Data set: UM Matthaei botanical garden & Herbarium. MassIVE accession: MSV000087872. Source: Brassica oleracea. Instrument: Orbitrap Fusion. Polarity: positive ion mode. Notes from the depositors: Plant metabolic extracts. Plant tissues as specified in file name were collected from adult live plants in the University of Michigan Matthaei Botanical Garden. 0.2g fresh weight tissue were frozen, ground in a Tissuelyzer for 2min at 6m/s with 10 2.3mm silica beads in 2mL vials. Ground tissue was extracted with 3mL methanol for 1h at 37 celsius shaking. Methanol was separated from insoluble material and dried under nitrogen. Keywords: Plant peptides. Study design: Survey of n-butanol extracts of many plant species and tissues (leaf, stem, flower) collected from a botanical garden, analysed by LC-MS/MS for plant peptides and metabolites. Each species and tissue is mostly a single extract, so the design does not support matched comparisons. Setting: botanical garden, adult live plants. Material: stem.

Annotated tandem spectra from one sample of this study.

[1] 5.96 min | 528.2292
85.0290: 26 [C4H5O2+]; 97.0288: 20 [C5H5O2+]; 99.0447: 10 [C5H7O2+]; 105.0186: 23 [C3H5O4+]; 109.0288: 55 [C6H5O2+]; 127.0391: 100 [C6H7O3+]; 145.0493: 39 [C6H9O4+]; 147.0286: 11 [C5H7O5+]; 213.0393: 15 [C9H9O6+]; 231.0501: 33 [C9H11O7+]; 339.0709: 10; 357.0809: 43; 366.0402: 25; 375.0919: 52
Best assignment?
Ion C21H38NO14+, likely [M+NH4]+ of C21H34O14; structure open. Estimated probability 0.99.

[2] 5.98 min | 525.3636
81.0704: 27 [C6H9+]; 85.0653: 25 [C5H9O+]; 95.0859: 27 [C7H11+]; 99.0808: 30 [C6H11O+]; 109.1015: 19 [C8H13+]; 137.1325: 18 [C10H17+]; 149.1325: 34 [C11H17+]; 163.1481: 17 [C12H19+]; 177.1637: 33 [C13H21+]; 195.1744: 37 [C13H23O+]; 213.1847: 100 [C13H25O2+]; 291.2679: 44; 309.2786: 55; 327.2889: 44 [C20H39O3+]
Identity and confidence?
Ion C26H53O10+, likely [M+H]+ of C26H52O10; structure open. Class: Fatty Acyls. Estimated probability 0.93.

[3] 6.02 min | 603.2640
85.0290: 7 [C4H5O2+]; 95.0859: 8 [C7H11+]; 109.0287: 15 [C6H5O2+]; 109.1014: 51 [C8H13+]; 119.0857: 35 [C9H11+]; 127.0390: 35 [C6H7O3+]; 133.1012: 10 [C10H13+]; 135.1168: 86 [C10H15+]; 137.0959: 7 [C9H13O+]; 175.1481: 54 [C13H19+]; 193.1587: 100 [C13H21O+]; 211.1691: 90 [C13H23O2+]; 213.0393: 13 [C9H9O6+]; 231.0497: 17 [C9H11O7+]
What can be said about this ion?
The ion is C28H43O14+. Estimated probability 0.95.

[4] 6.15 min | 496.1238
89.0602: 3 [C4H9O2+]; 153.0547: 6 [C8H9O3+]; 165.0784: 8 [C9H11NO2+•]; 194.0574: 12 [C10H10O4+•]; 285.0390: 4 [C15H9O6+]; 298.0710: 6 [C16H12NO5+]; 419.0757: 37 [C23H15O8+ loss of C2H7NO2]; 433.0920: 15 [C24H17O8+ loss of CH5NO2]; 435.1071: 10 [C24H19O8+ loss of CH3NO2]; 450.1183: 70 [C24H20NO8+ loss of CH2O2]; 451.1026: 7 [C24H19O9+ loss of CH3NO]; 461.0867: 12 [C25H17O9+ loss of H2O + NH3]; 479.0972: 21 [C25H19O10+ loss of NH3]; 496.1237: 100 [C25H22NO10+ precursor]
Which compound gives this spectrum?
Ion C25H22NO10+, likely [M+H]+ of C25H21NO10; structure open. Estimated probability 0.98.

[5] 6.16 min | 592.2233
85.0289: 33 [C4H5O2+]; 97.0289: 22 [C5H5O2+]; 105.0188: 16 [C3H5O4+]; 109.0287: 68 [C6H5O2+]; 109.1014: 13 [C8H13+]; 127.0391: 100 [C6H7O3+]; 135.1169: 14 [C10H15+]; 145.0494: 36 [C6H9O4+]; 147.0289: 16 [C5H7O5+]; 213.0393: 21 [C9H9O6+]; 231.0501: 31 [C9H11O7+]; 357.0813: 30 [C15H17O10+]; 375.0923: 35 [C15H19O11+]; 548.1537: 21
Annotation?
Ion C25H38NO15+, likely [M+NH4]+ of C25H34O15; structure open. Estimated probability 0.91.
